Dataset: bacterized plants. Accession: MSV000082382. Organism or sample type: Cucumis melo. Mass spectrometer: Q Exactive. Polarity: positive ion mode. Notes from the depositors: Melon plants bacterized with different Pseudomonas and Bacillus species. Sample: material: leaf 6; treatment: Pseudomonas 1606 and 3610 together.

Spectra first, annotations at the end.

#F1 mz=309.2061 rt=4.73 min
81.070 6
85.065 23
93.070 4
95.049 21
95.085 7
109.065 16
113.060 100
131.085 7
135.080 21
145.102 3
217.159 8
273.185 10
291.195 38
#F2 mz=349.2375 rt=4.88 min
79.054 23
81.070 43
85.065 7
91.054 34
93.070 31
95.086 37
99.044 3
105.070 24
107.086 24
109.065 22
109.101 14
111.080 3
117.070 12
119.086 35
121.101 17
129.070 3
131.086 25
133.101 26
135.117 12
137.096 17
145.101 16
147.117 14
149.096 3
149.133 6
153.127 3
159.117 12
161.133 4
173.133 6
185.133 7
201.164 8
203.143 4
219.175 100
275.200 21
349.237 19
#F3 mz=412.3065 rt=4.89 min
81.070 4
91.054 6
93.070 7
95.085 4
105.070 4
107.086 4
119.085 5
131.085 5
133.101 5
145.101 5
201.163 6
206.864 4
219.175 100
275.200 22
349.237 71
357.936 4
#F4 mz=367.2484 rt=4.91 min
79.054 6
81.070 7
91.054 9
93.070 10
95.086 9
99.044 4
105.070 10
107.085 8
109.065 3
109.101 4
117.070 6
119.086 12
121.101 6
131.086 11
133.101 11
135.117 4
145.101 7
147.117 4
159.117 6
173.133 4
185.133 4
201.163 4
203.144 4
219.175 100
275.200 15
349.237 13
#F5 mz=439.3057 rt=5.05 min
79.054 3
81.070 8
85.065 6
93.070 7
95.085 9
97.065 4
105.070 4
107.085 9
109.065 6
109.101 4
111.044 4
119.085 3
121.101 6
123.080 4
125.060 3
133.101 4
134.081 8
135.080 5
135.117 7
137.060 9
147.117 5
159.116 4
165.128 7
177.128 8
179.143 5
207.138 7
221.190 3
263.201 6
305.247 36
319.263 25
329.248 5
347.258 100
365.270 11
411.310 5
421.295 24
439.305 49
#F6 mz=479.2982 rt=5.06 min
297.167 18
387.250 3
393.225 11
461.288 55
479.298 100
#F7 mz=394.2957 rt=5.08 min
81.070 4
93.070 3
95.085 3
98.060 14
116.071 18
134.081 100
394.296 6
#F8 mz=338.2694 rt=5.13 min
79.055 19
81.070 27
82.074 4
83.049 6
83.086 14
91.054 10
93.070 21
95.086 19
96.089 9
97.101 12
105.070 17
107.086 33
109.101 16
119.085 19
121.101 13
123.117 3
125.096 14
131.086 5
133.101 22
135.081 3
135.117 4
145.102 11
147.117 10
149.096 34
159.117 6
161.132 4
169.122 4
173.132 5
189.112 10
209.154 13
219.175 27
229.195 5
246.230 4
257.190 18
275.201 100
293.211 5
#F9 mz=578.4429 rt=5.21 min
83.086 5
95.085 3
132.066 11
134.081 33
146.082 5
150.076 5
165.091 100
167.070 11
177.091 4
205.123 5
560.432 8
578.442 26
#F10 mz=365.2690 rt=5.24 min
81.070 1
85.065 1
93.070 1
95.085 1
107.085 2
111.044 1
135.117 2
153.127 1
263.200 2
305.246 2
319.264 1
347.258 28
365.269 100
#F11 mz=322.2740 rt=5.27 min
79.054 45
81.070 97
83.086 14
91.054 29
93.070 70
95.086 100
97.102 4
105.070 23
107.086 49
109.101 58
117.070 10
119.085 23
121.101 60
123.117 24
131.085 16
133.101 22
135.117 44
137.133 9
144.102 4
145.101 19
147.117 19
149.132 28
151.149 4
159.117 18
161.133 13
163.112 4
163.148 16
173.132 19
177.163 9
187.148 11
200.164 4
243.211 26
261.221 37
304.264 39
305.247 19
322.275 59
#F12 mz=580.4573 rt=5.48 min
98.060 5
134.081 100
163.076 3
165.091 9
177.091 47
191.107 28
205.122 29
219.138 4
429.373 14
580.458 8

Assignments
F1 (309.2061): The ion is C18H29O4+.
Fragment ions: 81.070 C6H9+ | 85.065 C5H9O+ | 95.049 C6H7O+ | 95.085 C7H11+ | 109.065 C7H9O+ | 113.060 C6H9O2+ | 131.085 C10H11+ | 135.080 C9H11O+ | 217.159 C15H21O+ | 273.185 C18H25O2+ | 291.195 C18H27O3+
F2 (349.2375): The ion is C21H33O4+. Possibly an in-source product of F3.
Fragment ions: 79.054 C6H7+ | 81.070 C6H9+ | 85.065 C5H9O+ | 91.054 C7H7+ | 93.070 C7H9+ | 95.086 C7H11+ | 105.070 C8H9+ | 107.086 C8H11+ | 109.065 C7H9O+ | 109.101 C8H13+ | 117.070 C9H9+ | 119.086 C9H11+ | 121.101 C9H13+ | 131.086 C10H11+ | 133.101 C10H13+ | 135.117 C10H15+ | 137.096 C9H13O+ | 145.101 C11H13+ | 147.117 C11H15+ | 149.133 C11H17+ | 159.117 C12H15+ | 173.133 C13H17+ | 185.133 C14H17+ | 201.164 C15H21+ | 219.175 C15H23O+ | 275.200 C18H27O2+ | 349.237 C21H33O4+ (precursor)
F3 (412.3065): Ion C23H42NO5+, likely [M+NH4]+ of C23H38O5; structure open.
Fragment ions: 81.070 C6H9+ | 91.054 C7H7+ | 93.070 C7H9+ | 95.085 C7H11+ | 105.070 C8H9+ | 119.085 C9H11+ | 131.085 C10H11+ | 133.101 C10H13+ | 145.101 C11H13+ | 201.163 C15H21+ | 219.175 C15H23O+ | 349.237 C21H33O4+
F4 (367.2484): The ion is C21H35O5+.
Fragment ions: 79.054 C6H7+ | 81.070 C6H9+ | 91.054 C7H7+ | 93.070 C7H9+ | 95.086 C7H11+ | 105.070 C8H9+ | 107.085 C8H11+ | 109.101 C8H13+ | 117.070 C9H9+ | 119.086 C9H11+ | 121.101 C9H13+ | 131.086 C10H11+ | 133.101 C10H13+ | 145.101 C11H13+ | 147.117 C11H15+ | 159.117 C12H15+ | 173.133 C13H17+ | 185.133 C14H17+ | 201.163 C15H21+ | 219.175 C15H23O+ | 275.200 C18H27O2+ | 349.237 C21H33O4+
F5 (439.3057): The ion is C25H43O6+.
Fragment ions: 81.070 C6H9+ | 85.065 C5H9O+ | 93.070 C7H9+ | 95.085 C7H11+ | 107.085 C8H11+ | 109.065 C7H9O+ | 109.101 C8H13+ | 111.044 C6H7O2+ | 121.101 C9H13+ | 123.080 C8H11O+ | 135.080 C9H11O+ | 135.117 C10H15+ | 137.060 C8H9O2+ | 147.117 C11H15+ | 159.116 C12H15+ | 165.128 C11H17O+ | 177.128 C12H17O+ | 179.143 C12H19O+ | 207.138 C13H19O2+ | 263.201 C17H27O2+ | 305.247 C20H33O2+ | 319.263 C21H35O2+ | 329.248 C22H33O2+ | 347.258 C22H35O3+ | 365.270 C22H37O4+ | 411.310 C24H43O5+ | 421.295 C25H41O5+ | 439.305 C25H43O6+ (precursor)
F6 (479.2982): Ion C25H44NaO7+, likely [M+Na]+ of C25H44O7; structure open.
Fragment ions: 297.167 C14H26NaO5+ | 387.250 C22H36NaO4+ | 393.225 C20H34NaO6+ | 461.288 C25H42NaO6+ | 479.298 C25H44NaO7+ (precursor)
F7 (394.2957): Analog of FA 18:3 amide of threonine; mass difference +14.0157, +CH2. So [M+H]+ of C23H39NO4. The formula is firmer than the structure.
Fragment ions: 81.070 C6H9+ | 93.070 C7H9+ | 95.085 C7H11+ | 98.060 C5H8NO+ | 116.071 C5H10NO2+ | 134.081 C5H12NO3+ | 394.296 C23H40NO4+ (precursor)
F8 (338.2694): The ion is C20H36NO3+.
Fragment ions: 79.055 C6H7+ | 81.070 C6H9+ | 83.049 C5H7O+ | 83.086 C6H11+ | 91.054 C7H7+ | 93.070 C7H9+ | 95.086 C7H11+ | 97.101 C7H13+ | 105.070 C8H9+ | 107.086 C8H11+ | 109.101 C8H13+ | 119.085 C9H11+ | 121.101 C9H13+ | 125.096 C8H13O+ | 131.086 C10H11+ | 133.101 C10H13+ | 135.117 C10H15+ | 145.102 C11H13+ | 147.117 C11H15+ | 149.096 C10H13O+ | 159.117 C12H15+ | 169.122 C10H17O2+ | 173.132 C13H17+ | 209.154 C13H21O2+ | 219.175 C15H23O+ | 229.195 C17H25+ | 257.190 C18H25O+ | 275.201 C18H27O2+ | 293.211 C18H29O3+
F9 (578.4429): The ion is C34H60NO6+.
Fragment ions: 83.086 C6H11+ | 132.066 C5H10NO3+ | 134.081 C5H12NO3+ | 146.082 C6H12NO3+ | 150.076 C5H12NO4+ | 165.091 C10H13O2+ | 167.070 C9H11O3+ | 177.091 C11H13O2+ | 205.123 C13H17O2+ | 560.432 C34H58NO5+ | 578.442 C34H60NO6+ (precursor)
F10 (365.2690): Ion C22H37O4+, likely [M+H]+ of C22H36O4; structure open.
Fragment ions: 85.065 C5H9O+ | 95.085 C7H11+ | 107.085 C8H11+ | 135.117 C10H15+ | 263.200 C17H27O2+ | 319.264 C21H35O2+ | 347.258 C22H35O3+ | 365.269 C22H37O4+ (precursor)
F11 (322.2740): Ion C20H36NO2+, likely [M+H]+ of C20H35NO2; structure open.
Fragment ions: 79.054 C6H7+ | 81.070 C6H9+ | 83.086 C6H11+ | 91.054 C7H7+ | 93.070 C7H9+ | 95.086 C7H11+ | 105.070 C8H9+ | 107.086 C8H11+ | 109.101 C8H13+ | 117.070 C9H9+ | 119.085 C9H11+ | 121.101 C9H13+ | 123.117 C9H15+ | 131.085 C10H11+ | 133.101 C10H13+ | 135.117 C10H15+ | 137.133 C10H17+ | 144.102 C7H14NO2+ | 145.101 C11H13+ | 147.117 C11H15+ | 149.132 C11H17+ | 151.149 C11H19+ | 159.117 C12H15+ | 161.133 C12H17+ | 163.148 C12H19+ | 173.132 C13H17+ | 177.163 C13H21+ | 243.211 C18H27+ | 261.221 C18H29O+ | 304.264 C20H34NO+ | 305.247 C20H33O2+ | 322.275 C20H36NO2+ (precursor)
F12 (580.4573): The ion is C34H62NO6+. Likely class: Prenol lipids.
Fragment ions: 98.060 C5H8NO+ | 134.081 C5H12NO3+ | 165.091 C10H13O2+ | 177.091 C11H13O2+ | 191.107 C12H15O2+ | 205.122 C13H17O2+ | 429.373 C29H49O2+ | 580.458 C34H62NO6+ (precursor)
